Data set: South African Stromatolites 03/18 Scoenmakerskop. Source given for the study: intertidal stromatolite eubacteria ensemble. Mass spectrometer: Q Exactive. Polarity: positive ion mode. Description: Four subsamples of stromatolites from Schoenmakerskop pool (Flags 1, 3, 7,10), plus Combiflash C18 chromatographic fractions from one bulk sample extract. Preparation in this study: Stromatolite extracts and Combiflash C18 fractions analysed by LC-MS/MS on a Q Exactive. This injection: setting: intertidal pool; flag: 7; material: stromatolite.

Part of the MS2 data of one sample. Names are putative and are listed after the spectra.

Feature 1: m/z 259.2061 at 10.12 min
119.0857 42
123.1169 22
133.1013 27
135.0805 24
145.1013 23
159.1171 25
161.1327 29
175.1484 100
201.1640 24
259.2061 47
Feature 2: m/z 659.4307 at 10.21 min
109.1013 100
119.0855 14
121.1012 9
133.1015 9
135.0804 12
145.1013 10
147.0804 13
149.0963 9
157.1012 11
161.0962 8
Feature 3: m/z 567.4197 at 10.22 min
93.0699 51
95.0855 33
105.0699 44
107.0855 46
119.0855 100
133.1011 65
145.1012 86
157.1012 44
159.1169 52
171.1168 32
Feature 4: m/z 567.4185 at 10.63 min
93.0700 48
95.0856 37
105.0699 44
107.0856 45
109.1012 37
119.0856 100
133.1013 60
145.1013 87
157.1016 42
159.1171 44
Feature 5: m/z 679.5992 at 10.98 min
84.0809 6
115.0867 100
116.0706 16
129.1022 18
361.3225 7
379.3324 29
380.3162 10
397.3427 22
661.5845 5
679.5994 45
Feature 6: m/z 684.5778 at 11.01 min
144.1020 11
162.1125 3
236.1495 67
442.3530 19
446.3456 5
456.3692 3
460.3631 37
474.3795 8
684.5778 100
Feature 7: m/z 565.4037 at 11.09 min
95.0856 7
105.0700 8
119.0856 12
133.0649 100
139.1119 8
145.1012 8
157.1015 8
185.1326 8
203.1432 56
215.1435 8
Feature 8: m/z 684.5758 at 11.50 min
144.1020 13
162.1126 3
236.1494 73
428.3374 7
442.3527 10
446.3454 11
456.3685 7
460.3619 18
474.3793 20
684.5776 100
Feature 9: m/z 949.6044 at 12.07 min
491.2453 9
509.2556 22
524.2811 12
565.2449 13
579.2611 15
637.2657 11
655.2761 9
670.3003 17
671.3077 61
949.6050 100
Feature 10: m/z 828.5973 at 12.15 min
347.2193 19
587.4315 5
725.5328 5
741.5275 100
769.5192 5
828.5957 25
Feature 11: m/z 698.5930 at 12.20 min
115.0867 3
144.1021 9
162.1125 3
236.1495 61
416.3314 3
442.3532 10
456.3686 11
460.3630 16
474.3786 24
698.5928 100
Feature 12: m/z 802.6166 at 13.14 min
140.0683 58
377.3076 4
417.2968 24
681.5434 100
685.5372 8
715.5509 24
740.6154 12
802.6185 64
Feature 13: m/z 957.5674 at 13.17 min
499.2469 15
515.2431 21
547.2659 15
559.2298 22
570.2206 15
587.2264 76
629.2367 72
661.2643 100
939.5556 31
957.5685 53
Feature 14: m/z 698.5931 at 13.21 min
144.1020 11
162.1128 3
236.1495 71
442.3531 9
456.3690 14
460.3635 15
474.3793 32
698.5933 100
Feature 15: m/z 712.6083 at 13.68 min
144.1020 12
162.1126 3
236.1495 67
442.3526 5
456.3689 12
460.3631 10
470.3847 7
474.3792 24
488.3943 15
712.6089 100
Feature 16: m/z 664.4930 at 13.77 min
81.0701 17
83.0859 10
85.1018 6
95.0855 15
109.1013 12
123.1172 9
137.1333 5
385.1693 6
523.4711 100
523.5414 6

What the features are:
1 (259.2061): Composition C18H27O+; not identified further. May be an in-source fragment.
2 (659.4307): Assigned ions: 147.0804 C10H11O+, 135.0804 C9H11O+, 119.0855 C9H11+, 109.1013 C8H13+. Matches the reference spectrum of Fucoxanthin. Formula C42H58O6, ion [M+H]+, structure C(C)(C=CC=C(C)C=C=C1C(C)(C)CC(OC(C)=O)CC1(C)O)=CC=CC=C(C)C=CC=C(C)C(=O)CC12OC1(C)CC(O)CC2(C)C.
3 (567.4197): Fragments: 145.1012 C11H13+, 133.1011 C10H13+, 119.0855 C9H11+. Composition C40H55O2+; not identified further.
4 (567.4185): Peaks explained: 159.1171 C12H15+, 145.1013 C11H13+, 133.1013 C10H13+, 119.0856 C9H11+, 107.0856 C8H11+, 93.0700 C7H9+. Ion C40H55O2+, likely [M+H]+ of C40H54O2; structure open. Class: Prenol lipids.
5 (679.5992): Peaks explained: 397.3427 C23H45N2O3+, 380.3162 C23H42NO3+, 379.3324 C23H43N2O2+, 129.1022 C6H13N2O+, 116.0706 C5H10NO2+, 115.0867 C5H11N2O+. Ion C41H79N2O5+, likely [M+H]+ of C41H78N2O5; structure open. Class: Carboxylic acids and derivatives.
Ranked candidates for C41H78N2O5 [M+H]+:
- CCCCCCCCC=CCCCCCCCC(=O)OC(CCCCCCCCCCCCCCC)CC(=O)NC(CCCN)C(=O)O (in silico) (10%)
- CCCCCCCCC=CCCCCCCCC(=O)OC(CCCCCCCCC)CCCCCCCC(=O)NC(CCCN)C(=O)O (10%)
- none of these (80%)
6 (684.5778): Fragments: 460.3631 C25H50NO6+, 442.3530 C25H48NO5+, 236.1495 C10H22NO5+, 144.1020 C7H14NO2+. Fragments are those of a DGTS or DGTA betaine lipid. Mass fits DGTS 30:0, C40H77NO7, as [M+H]+.
7 (565.4037): Canthaxanthin (Euglenanone), C40H52O2, [M+H]+, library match (level 2). SMILES CC(C=CC=C(C)C=CC1=C(C)C(=O)CCC1(C)C)=CC=CC=C(C)C=CC=C(C)C=CC1=C(C)C(=O)CCC1(C)C
8 (684.5758): Peaks explained: 474.3793 C26H52NO6+, 456.3685 C26H50NO5+, 442.3527 C25H48NO5+, 428.3374 C24H46NO5+, 236.1494 C10H22NO5+, 144.1020 C7H14NO2+. Fragments are those of a DGTS or DGTA betaine lipid. Mass fits DGTS 30:0, C40H77NO7, as [M+H]+.
9 (949.6044): Not annotated.
10 (828.5973): No annotation.
11 (698.5930): Fragment formulas: 474.3786 C26H52NO6+, 236.1495 C10H22NO5+. [M+H]+ of DGTS 31:0, C41H79NO7 (rule-based lipid annotation).
12 (802.6166): No confident match or formula.
13 (957.5674): Unknown.
14 (698.5931): Lipid: DGTS 31:0 (C41H79NO7, [M+H]+).
15 (712.6083): DGTS or DGTA betaine lipid; DGTS 32:0; C42H81NO7; [M+H]+.
16 (664.4930): Fragment formulas: 523.4711 C33H63O4+, 109.1013 C8H13+, 95.0855 C7H11+, 81.0701 C6H9+. Fragments are those of a phosphatidylethanolamine. Mass fits PE 30:0, C35H70NO8P, as [M+H]+.
